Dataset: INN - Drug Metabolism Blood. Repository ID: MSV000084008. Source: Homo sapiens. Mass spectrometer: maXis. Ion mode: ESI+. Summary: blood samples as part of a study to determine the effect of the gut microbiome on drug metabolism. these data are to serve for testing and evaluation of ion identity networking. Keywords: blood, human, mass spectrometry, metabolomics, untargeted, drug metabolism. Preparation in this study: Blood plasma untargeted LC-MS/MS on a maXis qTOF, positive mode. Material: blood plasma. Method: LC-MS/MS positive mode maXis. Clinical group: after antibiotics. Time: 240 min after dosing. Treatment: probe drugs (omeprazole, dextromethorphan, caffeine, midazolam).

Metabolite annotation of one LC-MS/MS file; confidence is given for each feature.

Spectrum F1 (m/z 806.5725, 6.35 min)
184.073 : 100 [C5H15NO4P+] | 806.574 : 32 [C46H81NO8P+ precursor] | 804.549 : 10 | 185.074 : 9 | 749.510 : 7 [C43H74O8P+ (loss of C3H7N)] | 624.571 : 6 [C42H74NO2+] | 750.573 : 4 [C44H81NO6P+ (loss of C2O2)] | 748.542 : 4 | 625.512 : 4 | 749.577 : 4 | 216.925 : 3 | 229.165 : 3 | 750.516 : 3 | 124.999 : 3 | 474.736 : 2 | 623.513 : 2 | 627.530 : 2 | 346.795 : 2 | 142.901 : 2 | 337.124 : 2 | 404.816 : 2 | 449.909 : 2 | 148.086 : 2 | 166.062 : 2 | 263.876 : 2 | 803.488 : 2 | 82.943 : 2 | 803.744 : 2
Interpretation: Level 3: PC 38:6 | C46H80NO8P | [M+H]+.

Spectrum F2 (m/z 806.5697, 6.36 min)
184.073 : 100 [C5H15NO4P+] | 806.570 : 36 [C46H81NO8P+ precursor] | 804.554 : 16 | 603.538 : 6 [C39H71O4+] | 625.507 : 5 | 748.563 : 5 [C44H79NO6P+ (loss of C2H2O2)] | 624.572 : 5 [C42H74NO2+] | 750.525 : 5 | 745.470 : 5 | 86.095 : 4 [C5H12N+] | 751.525 : 4 | 627.531 : 3 | 802.818 : 3 | 802.556 : 3 | 124.998 : 3 | 369.354 : 3 | 746.502 : 2 | 749.491 : 2 | 295.109 : 2 | 455.759 : 2 | 635.448 : 2 | 144.116 : 2 | 696.535 : 2 | 749.573 : 2 | 803.812 : 2 | 185.075 : 2 | 248.241 : 2 | 393.992 : 2
Interpretation: phosphatidylcholine; PC 38:6; C46H80NO8P; [M+H]+.

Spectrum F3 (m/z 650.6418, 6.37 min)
264.266 : 100 [C18H34N+] | 632.632 : 75 [C42H82NO2+ (loss of H2O)] | 633.628 : 32 | 282.277 : 23 [C18H36NO+] | 647.563 : 17 | 252.271 : 14 [C17H34N+] | 265.266 : 11 | 602.612 : 10 | 447.205 : 9 | 648.551 : 9 | 177.169 : 8 | 635.284 : 8 | 388.781 : 8 | 483.911 : 8 | 147.113 : 7 | 257.231 : 7 | 158.967 : 7 | 283.304 : 7 | 648.473 : 7 | 473.814 : 7 | 609.291 : 7 | 147.997 : 6 | 154.127 : 6 | 220.853 : 6 | 264.165 : 6 | 266.273 : 6 | 492.754 : 6 | 615.630 : 6
Interpretation: Head-group and chain ions give ceramide: Cer 18:1;O2/24:0, C42H83NO3, [M+H]+.

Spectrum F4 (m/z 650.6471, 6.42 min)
264.269 : 100 [C18H34N+] | 632.632 : 88 [C42H82NO2+ (loss of H2O)] | 633.638 : 41 | 252.263 : 27 | 647.549 : 16 | 282.279 : 14 [C18H36NO+] | 265.268 : 14 | 614.643 : 11 | 615.628 : 10 | 648.509 : 8 | 648.468 : 8 | 634.647 : 7 | 647.406 : 7 | 370.750 : 7 | 647.443 : 7 | 383.317 : 7 | 633.323 : 6 | 614.518 : 6 | 635.657 : 5 | 200.028 : 5 | 482.676 : 5 | 190.909 : 5 | 283.284 : 5 | 362.762 : 5 | 481.923 : 5 | 305.210 : 5 | 284.824 : 4 | 341.867 : 4
Interpretation: ceramide; Cer 18:1;O2/24:0; C42H83NO3; [M+H]+.

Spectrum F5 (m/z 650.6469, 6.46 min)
264.269 : 100 [C18H34N+] | 632.635 : 43 [C42H82NO2+ (loss of H2O)] | 633.640 : 26 | 265.273 : 21 | 614.628 : 18 [C42H80NO+ (loss of 2 H2O)] | 282.281 : 15 [C18H36NO+] | 648.562 : 13 | 252.272 : 12 | 283.287 : 8 | 632.575 : 7 | 244.991 : 6 | 634.637 : 6 | 180.872 : 5 | 135.114 : 5 | 481.204 : 5 | 378.932 : 5 | 603.610 : 5 [C41H79O2+ (loss of CH5NO)] | 633.749 : 5 | 246.055 : 4 | 328.314 : 4 | 481.250 : 4 | 594.413 : 4 | 632.321 : 4 | 209.943 : 4 | 602.649 : 4 | 603.647 : 4 | 647.439 : 4 | 615.643 : 4
Interpretation: Fragments are those of a ceramide. Mass fits Cer 18:1;O2/24:0, C42H83NO3, as [M+H]+. Double-bond positions are not determined.

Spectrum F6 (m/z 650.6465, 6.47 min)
264.268 : 100 [C18H34N+] | 632.634 : 95 [C42H82NO2+ (loss of H2O)] | 633.632 : 24 | 252.268 : 22 [C17H34N+] | 634.647 : 16 | 265.270 : 16 | 282.279 : 15 [C18H36NO+] | 648.558 : 14 | 647.572 : 8 | 283.279 : 6 | 481.283 : 5 | 647.451 : 5 | 200.045 : 5 | 311.824 : 5 | 228.880 : 4 | 243.045 : 4 | 453.768 : 4 | 407.163 : 4 | 267.271 : 4 | 435.166 : 4 | 81.069 : 4 | 615.618 : 4 | 647.516 : 4 | 368.389 : 4 | 436.785 : 4 | 603.439 : 4 | 648.600 : 4 | 227.093 : 4
Interpretation: Cer 18:1;O2/24:0, C42H83NO3, [M+H]+; ceramide by its class-specific fragments.

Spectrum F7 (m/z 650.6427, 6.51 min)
264.271 : 100 [C18H34N+] | 632.637 : 53 [C42H82NO2+ (loss of H2O)] | 633.636 : 31 | 634.638 : 21 | 282.282 : 20 [C18H36NO+] | 253.270 : 14 | 266.275 : 14 | 265.273 : 13 | 119.892 : 9 | 341.240 : 9 | 633.573 : 8 | 614.624 : 7 [C42H80NO+ (loss of 2 H2O)] | 280.304 : 6 | 287.087 : 6 | 635.603 : 6 | 219.093 : 6 | 283.260 : 6 [C18H35O2+] | 297.130 : 6 | 208.886 : 6 | 323.313 : 6 | 206.887 : 5 | 252.264 : 5 | 369.361 : 5 | 383.764 : 5 | 632.538 : 5 | 648.576 : 5 | 377.003 : 5 | 310.931 : 5
Interpretation: ceramide; Cer 18:1;O2/24:0; C42H83NO3; [M+H]+.

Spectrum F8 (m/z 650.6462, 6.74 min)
264.267 : 100 [C18H34N+] | 632.635 : 82 [C42H82NO2+ (loss of H2O)] | 282.278 : 31 [C18H36NO+] | 633.633 : 25 | 614.629 : 21 [C42H80NO+ (loss of 2 H2O)] | 647.562 : 12 | 252.269 : 11 [C17H34N+] | 265.270 : 10 | 283.276 : 9 | 647.465 : 7 | 607.332 : 6 | 302.306 : 5 [C18H40NO2+] | 648.564 : 5 | 553.310 : 5 | 616.627 : 5 | 634.647 : 5 | 633.529 : 5 | 82.939 : 5 | 314.849 : 5 | 264.845 : 4 | 280.042 : 4 | 403.017 : 4 | 292.296 : 4 | 435.953 : 4 | 492.760 : 4 | 254.825 : 4 | 266.860 : 4 | 579.422 : 4
Interpretation: Head-group and chain ions give ceramide: Cer 18:1;O2/24:0, C42H83NO3, [M+H]+.

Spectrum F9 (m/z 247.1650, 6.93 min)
124.087 : 100 [C6H10N3+] | 80.948 : 14 | 247.168 : 10 [C12H19N6+ precursor] | 206.993 : 8 | 124.062 : 7 | 148.081 : 7 | 189.099 : 6 | 206.138 : 6 [C10H16N5+ (loss of C2H3N)]
Interpretation: Composition C12H19N6+; not identified further.

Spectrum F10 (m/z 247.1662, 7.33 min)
124.086 : 100 [C6H10N3+] | 80.947 : 23 | 125.087 : 21 | 126.090 : 6 | 131.000 : 6 | 115.962 : 4 | 148.089 : 4 [C8H10N3+ (loss of C4H9N3)] | 190.117 : 4 | 247.166 : 3 [C12H19N6+ precursor] | 129.938 : 3
Interpretation: Composition C12H19N6+; not identified further.

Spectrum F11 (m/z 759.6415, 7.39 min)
184.073 : 100 [C5H15NO4P+] | 756.551 : 9 | 124.997 : 7 [C4HN2O3+] | 216.918 : 6 | 245.125 : 5 [C7H22N2O5P+] | 170.154 : 5 [C10H20NO+] | 251.193 : 4 | 422.814 : 4 | 594.368 : 4 | 80.948 : 4 | 224.033 : 4 | 281.194 : 4 | 588.822 : 4 | 354.834 : 4 | 421.886 : 4 | 573.794 : 4 | 185.072 : 3 | 352.892 : 3 | 82.944 : 3 | 86.095 : 3 | 156.990 : 3 | 226.950 : 3 | 308.116 : 3 | 354.888 : 3 | 529.631 : 3 | 200.942 : 3 | 337.341 : 3 | 430.944 : 3
Interpretation: Lipid: SM 38:1;O2 (C43H87N2O6P, [M+H]+).
